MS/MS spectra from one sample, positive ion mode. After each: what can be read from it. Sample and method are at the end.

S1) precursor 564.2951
107.0492=1.00 (C7H7O+)
147.1170=0.22 (C11H15+)
173.1325=0.21 (C13H17+)
216.0655=0.26 (C12H10NO3+)
229.1587=0.42 (C16H21O+)
293.1903=0.22 (C21H25O+)
295.2056=0.87 (C21H27O+)
297.1852=0.20 (C20H25O2+)
313.2166=0.27 (C21H29O2+)
339.1954=0.28 (C22H27O3+)
528.2742=0.65 (C33H38NO5+)
529.2632=0.29
546.2842=0.50 (C33H40NO6+)
564.2892=0.25 (precursor)
Interpretation: Tentative composition C33H42NO7+. (p = 0.58). Observed at 6.5 min.

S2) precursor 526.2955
81.0700=0.14 (C6H9+)
107.0493=1.00 (C7H7O+)
107.0856=0.14 (C8H11+)
109.1013=0.13 (C8H13+)
119.0857=0.38 (C9H11+)
131.0857=0.13 (C10H11+)
147.1169=0.30 (C11H15+)
157.1014=0.23 (C12H13+)
171.1169=0.39 (C13H15+)
173.1327=0.14 (C13H17+)
225.1640=0.15 (C17H21+)
227.1796=0.49 (C17H23+)
255.1746=0.69 (C18H23O+)
526.2963=0.74 (precursor)
Interpretation: Ion formula C34H40NO4+; adduct and structure open. (p = 0.93). Observed at 6.7 min.

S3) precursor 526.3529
95.0856=0.12 (C7H11+)
107.0492=1.00 (C7H7O+)
107.0856=0.14 (C8H11+)
109.1012=0.17 (C8H13+)
119.0856=0.12 (C9H11+)
121.1013=0.10
133.0649=0.13 (C9H9O+)
133.1013=0.10 (C10H13+)
135.1169=0.16 (C10H15+)
159.1169=0.16 (C12H15+)
168.1020=0.51 (C9H14NO2+)
173.1326=0.11 (C13H17+)
175.1482=0.09 (C13H19+)
508.3437=0.09 (C32H46NO4+)
Interpretation: Ion formula C32H48NO5+; adduct and structure open. (p = 0.98). Observed at 6.5 min.

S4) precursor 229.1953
95.0856=0.05 (C7H11+)
107.0856=0.08 (C8H11+)
109.1013=0.12 (C8H13+)
119.0857=0.19 (C9H11+)
121.1013=0.07
123.1169=0.08 (C9H15+)
133.1013=0.08 (C10H13+)
135.1170=0.05 (C10H15+)
147.1169=0.06 (C11H15+)
159.1170=0.10 (C12H15+)
161.1326=0.08 (C12H17+)
173.1326=0.19 (C13H17+)
187.1484=0.05 (C14H19+)
229.1953=1.00 (precursor)
Interpretation: Ion formula C17H25+; adduct and structure open. May be an in-source fragment. (p = 0.99). Observed at 6.7 min.

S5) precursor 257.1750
81.0699=0.13 (C6H9+)
93.0699=0.08 (C7H9+)
95.0856=0.17 (C7H11+)
99.0441=0.51 (C5H7O2+)
107.0856=0.07 (C8H11+)
121.1013=0.22
139.1119=0.15 (C9H15O+)
161.1325=0.11 (C12H17+)
167.1067=0.33 (C10H15O2+)
197.1537=1.00 (C12H21O2+)
203.1275=0.11 (C10H19O4+)
215.1643=0.35 (C12H23O3+)
221.1537=0.26 (C14H21O2+)
239.1641=0.48 (C14H23O3+)
Interpretation: Ion formula C14H25O4+; adduct and structure open. (p = 0.99). Observed at 6.6 min.

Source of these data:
Organism: Alternaria
Mass spectrometer: Q Exactive
Material: fungal culture extract
Extract: ethyl acetate
Time: 3 weeks
Method: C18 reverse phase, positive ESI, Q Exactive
Project: Chemical and Genetic Fungal Diversity
Keywords: LCMS, ALTERNARIA
